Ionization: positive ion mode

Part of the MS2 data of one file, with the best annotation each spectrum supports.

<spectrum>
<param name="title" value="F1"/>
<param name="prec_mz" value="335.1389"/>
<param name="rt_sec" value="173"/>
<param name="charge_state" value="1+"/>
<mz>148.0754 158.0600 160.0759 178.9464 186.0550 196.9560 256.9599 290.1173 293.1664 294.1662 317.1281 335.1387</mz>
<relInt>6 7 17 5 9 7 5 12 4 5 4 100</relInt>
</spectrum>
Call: C20H19N2O3+; most likely C20H18N2O3 as [M+H]+. No structure assigned. Estimated probability 0.91.
Possible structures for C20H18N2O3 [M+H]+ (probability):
  Cn1cc(C(=O)Nc2ccc3c(c2)CCCO3)c2ccccc2c1=O 0.20
  none of these 0.80
Annotated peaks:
  335.1387 precursor
  317.1281 C20H17N2O2+
  290.1173 C19H16NO2+
  186.0550 C11H8NO2+
  160.0759 C10H10NO+
  158.0600 C10H8NO+
  148.0754 C9H10NO+

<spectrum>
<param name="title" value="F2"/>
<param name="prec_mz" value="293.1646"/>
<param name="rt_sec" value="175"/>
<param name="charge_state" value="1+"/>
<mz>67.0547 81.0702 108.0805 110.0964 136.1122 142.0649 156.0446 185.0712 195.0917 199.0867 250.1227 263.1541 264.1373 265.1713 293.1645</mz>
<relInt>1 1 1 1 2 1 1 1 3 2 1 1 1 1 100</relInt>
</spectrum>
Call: The ion is C19H21N2O+. May be an in-source fragment. Estimated probability 1.00.
Annotated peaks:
  293.1645 precursor
  263.1541 C18H19N2+
  250.1227 C17H16NO+
  199.0867 C12H11N2O+
  195.0917 C13H11N2+
  185.0712 C11H9N2O+
  156.0446 C10H6NO+
  142.0649 C10H8N+
  136.1122 C9H14N+
  110.0964 C7H12N+
  108.0805 C7H10N+
  81.0702 C6H9+
  67.0547 C5H7+

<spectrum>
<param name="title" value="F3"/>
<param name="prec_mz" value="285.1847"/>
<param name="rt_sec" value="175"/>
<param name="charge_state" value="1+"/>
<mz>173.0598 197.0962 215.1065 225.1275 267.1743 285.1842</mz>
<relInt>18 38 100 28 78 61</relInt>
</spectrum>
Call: The ion is C19H25O2+. Estimated probability 0.99.
Annotated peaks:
  285.1842 precursor
  267.1743 C19H23O+
  225.1275 C16H17O+
  215.1065 C14H15O2+
  197.0962 C14H13O+
  173.0598 C11H9O2+

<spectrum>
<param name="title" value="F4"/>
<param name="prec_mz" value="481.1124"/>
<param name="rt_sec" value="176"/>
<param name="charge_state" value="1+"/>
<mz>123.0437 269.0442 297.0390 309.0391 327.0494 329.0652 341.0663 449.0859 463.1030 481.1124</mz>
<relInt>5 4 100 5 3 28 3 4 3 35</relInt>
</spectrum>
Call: Ion formula probably C25H21O10+. Estimated probability 0.83.
Annotated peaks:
  481.1124 precursor
  329.0652 C17H13O7+
  309.0391 C17H9O6+
  297.0390 C16H9O6+
  269.0442 C15H9O5+
  123.0437 C7H7O2+

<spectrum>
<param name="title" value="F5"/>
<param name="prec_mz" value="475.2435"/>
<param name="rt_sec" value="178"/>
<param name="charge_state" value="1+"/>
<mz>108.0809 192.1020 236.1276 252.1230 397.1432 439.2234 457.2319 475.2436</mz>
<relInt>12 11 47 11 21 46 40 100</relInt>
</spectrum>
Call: Ion formula probably C25H35N2O7+. Estimated probability 0.73.
Annotated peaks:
  475.2436 precursor
  457.2319 C25H33N2O6+
  439.2234 C25H31N2O5+
  252.1230 C13H18NO4+
  236.1276 C13H18NO3+
  192.1020 C11H14NO2+
  108.0809 C7H10N+

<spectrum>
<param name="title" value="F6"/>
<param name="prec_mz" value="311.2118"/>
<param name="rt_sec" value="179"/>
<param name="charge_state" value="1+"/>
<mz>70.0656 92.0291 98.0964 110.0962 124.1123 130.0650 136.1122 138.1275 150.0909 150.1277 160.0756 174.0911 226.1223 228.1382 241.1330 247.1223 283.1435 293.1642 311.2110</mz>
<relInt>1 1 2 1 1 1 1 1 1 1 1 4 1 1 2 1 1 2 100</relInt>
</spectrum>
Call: The ion is C20H27N2O+. Estimated probability 0.96.
Annotated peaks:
  311.2110 precursor
  241.1330 C15H17N2O+
  228.1382 C15H18NO+
  226.1223 C15H16NO+
  174.0911 C11H12NO+
  160.0756 C10H10NO+
  150.1277 C10H16N+
  150.0909 C9H12NO+
  138.1275 C9H16N+
  136.1122 C9H14N+
  130.0650 C9H8N+
  124.1123 C8H14N+
  110.0962 C7H12N+
  98.0964 C6H12N+
  70.0656 C4H8N+

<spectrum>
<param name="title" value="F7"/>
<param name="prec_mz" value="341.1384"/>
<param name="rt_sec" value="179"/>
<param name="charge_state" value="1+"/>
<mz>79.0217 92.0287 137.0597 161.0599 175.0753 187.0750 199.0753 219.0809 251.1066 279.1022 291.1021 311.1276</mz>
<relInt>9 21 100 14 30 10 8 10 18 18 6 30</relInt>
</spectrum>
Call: The ion is C20H21O5+. Estimated probability 1.00.
Annotated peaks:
  311.1276 C19H19O4+
  291.1021 C19H15O3+
  279.1022 C18H15O3+
  251.1066 C17H15O2+
  219.0809 C16H11O+
  199.0753 C13H11O2+
  187.0750 C12H11O2+
  175.0753 C11H11O2+
  161.0599 C10H9O2+
  137.0597 C8H9O2+

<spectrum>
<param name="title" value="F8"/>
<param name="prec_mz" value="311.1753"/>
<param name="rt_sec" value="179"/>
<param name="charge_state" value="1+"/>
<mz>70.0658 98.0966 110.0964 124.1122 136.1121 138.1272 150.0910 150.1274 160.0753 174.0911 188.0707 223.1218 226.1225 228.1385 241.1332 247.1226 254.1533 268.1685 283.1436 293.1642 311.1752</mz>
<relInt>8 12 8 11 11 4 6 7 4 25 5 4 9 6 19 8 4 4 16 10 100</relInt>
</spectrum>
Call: The ion is C19H23N2O2+. Estimated probability 0.99.
Annotated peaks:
  311.1752 precursor
  293.1642 C19H21N2O+
  283.1436 C17H19N2O2+
  254.1533 C17H20NO+
  247.1226 C17H15N2+
  241.1332 C15H17N2O+
  228.1385 C15H18NO+
  226.1225 C15H16NO+
  188.0707 C11H10NO2+
  174.0911 C11H12NO+
  160.0753 C10H10NO+
  150.1274 C10H16N+
  150.0910 C9H12NO+
  138.1272 C9H16N+
  136.1121 C9H14N+
  124.1122 C8H14N+
  110.0964 C7H12N+
  98.0966 C6H12N+
  70.0658 C4H8N+

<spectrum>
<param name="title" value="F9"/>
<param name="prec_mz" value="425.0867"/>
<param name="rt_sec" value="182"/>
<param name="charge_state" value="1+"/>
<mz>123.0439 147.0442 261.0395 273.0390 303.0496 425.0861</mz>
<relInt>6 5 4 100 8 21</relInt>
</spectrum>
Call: The ion is C22H17O9+. Estimated probability 1.00.
Annotated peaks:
  425.0861 precursor
  303.0496 C15H11O7+
  273.0390 C14H9O6+
  147.0442 C9H7O2+
  123.0439 C7H7O2+

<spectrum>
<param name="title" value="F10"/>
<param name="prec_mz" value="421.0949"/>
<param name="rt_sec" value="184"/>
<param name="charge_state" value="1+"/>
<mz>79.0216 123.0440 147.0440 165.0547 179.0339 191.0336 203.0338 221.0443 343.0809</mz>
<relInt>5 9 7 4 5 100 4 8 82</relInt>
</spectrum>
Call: C20H21O8S+ fits the precursor and fragments; [M+H]+ of C20H20O8S. Structure not assigned.
Annotated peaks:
  343.0809 C18H15O7+
  221.0443 C11H9O5+
  203.0338 C11H7O4+
  191.0336 C10H7O4+
  179.0339 C9H7O4+
  165.0547 C9H9O3+
  147.0440 C9H7O2+
  123.0440 C7H7O2+
  79.0216 C2H7OS+

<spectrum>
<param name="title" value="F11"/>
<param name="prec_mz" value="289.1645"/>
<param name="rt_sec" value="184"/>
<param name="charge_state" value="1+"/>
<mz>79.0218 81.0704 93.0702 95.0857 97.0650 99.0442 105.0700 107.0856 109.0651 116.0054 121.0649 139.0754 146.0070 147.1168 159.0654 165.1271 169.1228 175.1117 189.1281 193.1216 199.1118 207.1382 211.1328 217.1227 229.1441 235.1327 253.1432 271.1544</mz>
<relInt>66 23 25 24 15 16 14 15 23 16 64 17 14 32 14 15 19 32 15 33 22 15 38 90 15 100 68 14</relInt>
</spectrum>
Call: The ion is C14H25O6+. Estimated probability 1.00.
Annotated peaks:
  271.1544 C14H23O5+
  253.1432 C14H21O4+
  235.1327 C14H19O3+
  229.1441 C12H21O4+
  217.1227 C14H17O2+
  211.1328 C12H19O3+
  207.1382 C13H19O2+
  199.1118 C14H15O+
  193.1216 C12H17O2+
  189.1281 C13H17O+
  175.1117 C12H15O+
  169.1228 C10H17O2+
  165.1271 C11H17O+
  159.0654 C7H11O4+
  147.1168 C11H15+
  139.0754 C8H11O2+
  121.0649 C8H9O+
  109.0651 C7H9O+
  107.0856 C8H11+
  105.0700 C8H9+
  99.0442 C5H7O2+
  97.0650 C6H9O+
  95.0857 C7H11+
  93.0702 C7H9+
  81.0704 C6H9+

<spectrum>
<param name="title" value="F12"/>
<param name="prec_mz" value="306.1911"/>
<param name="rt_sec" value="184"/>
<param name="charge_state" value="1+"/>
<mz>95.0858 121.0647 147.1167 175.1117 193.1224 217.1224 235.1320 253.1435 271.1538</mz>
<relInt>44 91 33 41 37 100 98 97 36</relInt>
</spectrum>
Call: C14H28NO6+; most likely C14H24O6 as [M+NH4]+. No structure assigned. Estimated probability 0.96.
Possible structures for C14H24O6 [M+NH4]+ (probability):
  3,10-dihydroxy-4,9-dimethyldodec-6-enedioic acid, CC(CC=CCC(C)C(O)CC(=O)O)C(O)CC(=O)O 0.35
  none of these 0.65
Annotated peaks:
  271.1538 C14H23O5+
  253.1435 C14H21O4+
  235.1320 C14H19O3+
  217.1224 C14H17O2+
  193.1224 C12H17O2+
  175.1117 C12H15O+
  147.1167 C11H15+
  121.0647 C8H9O+
  95.0858 C7H11+

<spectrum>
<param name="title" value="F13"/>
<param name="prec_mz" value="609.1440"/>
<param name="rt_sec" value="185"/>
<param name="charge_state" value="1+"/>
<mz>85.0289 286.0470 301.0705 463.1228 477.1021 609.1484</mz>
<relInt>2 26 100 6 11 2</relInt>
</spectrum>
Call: C27H29O16+; most likely C27H28O16 as [M+H]+. No structure assigned. Estimated probability 0.94.
Annotated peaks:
  609.1484 precursor
  477.1021 C22H21O12+
  463.1228 C22H23O11+
  301.0705 C16H13O6+
  286.0470 C15H10O6+•

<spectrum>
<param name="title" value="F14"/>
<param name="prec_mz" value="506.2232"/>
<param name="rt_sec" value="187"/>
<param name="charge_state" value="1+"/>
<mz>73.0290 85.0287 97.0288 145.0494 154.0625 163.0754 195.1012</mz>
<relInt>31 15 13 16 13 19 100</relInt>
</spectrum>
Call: C22H36NO12+; most likely C22H32O12 as [M+NH4]+. No structure assigned. Estimated probability 0.96.
Annotated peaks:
  195.1012 C11H15O3+
  163.0754 C10H11O2+
  154.0625 C8H10O3+•
  145.0494 C6H9O4+
  97.0288 C5H5O2+
  85.0287 C4H5O2+
  73.0290 C3H5O2+

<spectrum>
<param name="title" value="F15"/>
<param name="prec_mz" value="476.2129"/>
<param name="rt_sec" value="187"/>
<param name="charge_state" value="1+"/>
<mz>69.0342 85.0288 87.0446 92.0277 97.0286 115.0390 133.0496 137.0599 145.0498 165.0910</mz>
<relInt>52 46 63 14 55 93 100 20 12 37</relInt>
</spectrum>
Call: C21H34NO11+; most likely C21H30O11 as [M+NH4]+. No structure assigned. Estimated probability 0.98.
Possible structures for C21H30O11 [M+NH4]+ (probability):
  2-Methoxy-4-allylphenyl 6-O-apio-furanosyl-glucopyranoside, C=CCc1ccc(OC2OC(COC3OCC(O)(CO)C3O)C(O)C(O)C2O)c(OC)c1 0.50
  Gein, C=CCc1ccc(OC2OC(COC3OCC(O)C(O)C3O)C(O)C(O)C2O)c(OC)c1 0.04
  none of these 0.46
Annotated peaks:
  165.0910 C10H13O2+
  145.0498 C6H9O4+
  137.0599 C8H9O2+
  133.0496 C5H9O4+
  115.0390 C5H7O3+
  97.0286 C5H5O2+
  87.0446 C4H7O2+
  85.0288 C4H5O2+
  69.0342 C4H5O+

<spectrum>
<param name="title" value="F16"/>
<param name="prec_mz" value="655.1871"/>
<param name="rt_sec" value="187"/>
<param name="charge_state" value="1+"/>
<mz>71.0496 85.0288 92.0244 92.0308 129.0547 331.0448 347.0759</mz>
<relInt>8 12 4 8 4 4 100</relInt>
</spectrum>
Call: The ion is C29H35O17+. Estimated probability 1.00.
Annotated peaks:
  347.0759 C17H15O8+
  331.0448 C16H11O8+
  129.0547 C6H9O3+
  85.0288 C4H5O2+
  71.0496 C4H7O+

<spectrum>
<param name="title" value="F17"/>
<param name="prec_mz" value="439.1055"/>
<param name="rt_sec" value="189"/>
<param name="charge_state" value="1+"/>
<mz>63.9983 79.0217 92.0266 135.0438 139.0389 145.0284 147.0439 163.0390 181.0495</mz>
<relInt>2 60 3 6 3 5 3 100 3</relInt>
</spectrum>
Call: Level 4: C20H23O9S+.
Annotated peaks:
  163.0390 C9H7O3+
  145.0284 C9H5O2+
  135.0438 C8H7O2+
  79.0217 C2H7OS+

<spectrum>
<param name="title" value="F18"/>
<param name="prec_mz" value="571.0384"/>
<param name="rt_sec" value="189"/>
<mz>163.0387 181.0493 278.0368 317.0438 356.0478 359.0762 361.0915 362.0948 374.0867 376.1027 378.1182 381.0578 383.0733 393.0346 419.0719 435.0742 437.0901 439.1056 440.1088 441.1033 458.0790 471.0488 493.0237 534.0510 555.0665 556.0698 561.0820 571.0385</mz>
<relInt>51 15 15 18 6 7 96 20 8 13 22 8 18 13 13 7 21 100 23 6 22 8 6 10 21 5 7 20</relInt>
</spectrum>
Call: Unassigned.

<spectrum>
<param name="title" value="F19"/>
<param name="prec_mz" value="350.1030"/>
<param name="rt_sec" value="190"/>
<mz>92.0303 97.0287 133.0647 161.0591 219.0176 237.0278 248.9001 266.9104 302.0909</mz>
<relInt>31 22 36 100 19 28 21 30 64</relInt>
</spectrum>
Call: Unassigned.

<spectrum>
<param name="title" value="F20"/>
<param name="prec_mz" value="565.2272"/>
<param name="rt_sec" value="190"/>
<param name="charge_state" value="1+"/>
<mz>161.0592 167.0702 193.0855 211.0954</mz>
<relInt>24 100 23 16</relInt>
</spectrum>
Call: The ion is C28H37O12+. Estimated probability 0.99.
Annotated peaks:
  193.0855 C11H13O3+
  167.0702 C9H11O3+
  161.0592 C10H9O2+

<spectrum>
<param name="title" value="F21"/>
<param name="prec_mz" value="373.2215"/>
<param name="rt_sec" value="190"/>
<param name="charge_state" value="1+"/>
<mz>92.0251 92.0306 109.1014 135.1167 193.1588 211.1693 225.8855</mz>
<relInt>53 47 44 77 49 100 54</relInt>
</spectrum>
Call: The ion is C19H33O7+. Estimated probability 0.94.
Possible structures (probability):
  CC1=CC(=O)CC(C)(C)C1CCC(C)OC1OC(CO)C(O)C(O)C1O as [M+H]+ 0.14
  Megastigm-5-en-4-one 9-glucoside, CC1=C(CCC(C)OC2OC(CO)C(O)C(O)C2O)C(C)(C)CCC1=O as [M+H]+ 0.07
  CC(CCC1(O)C(C)CC(=O)CC1(C)C)OC1OC(CO)C(O)C(O)C1O as [M+H-H2O]+ 0.06
  none of these 0.73
Annotated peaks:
  211.1693 C13H23O2+
  193.1588 C13H21O+
  135.1167 C10H15+
  109.1014 C8H13+
  92.0251 C6H4O+•

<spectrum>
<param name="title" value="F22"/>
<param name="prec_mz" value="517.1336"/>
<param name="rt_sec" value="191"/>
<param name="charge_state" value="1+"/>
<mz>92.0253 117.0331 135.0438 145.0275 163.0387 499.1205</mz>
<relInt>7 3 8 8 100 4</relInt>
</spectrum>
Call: The ion is C25H25O12+. Estimated probability 1.00.
Annotated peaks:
  163.0387 C9H7O3+
  145.0275 C9H5O2+
  135.0438 C8H7O2+
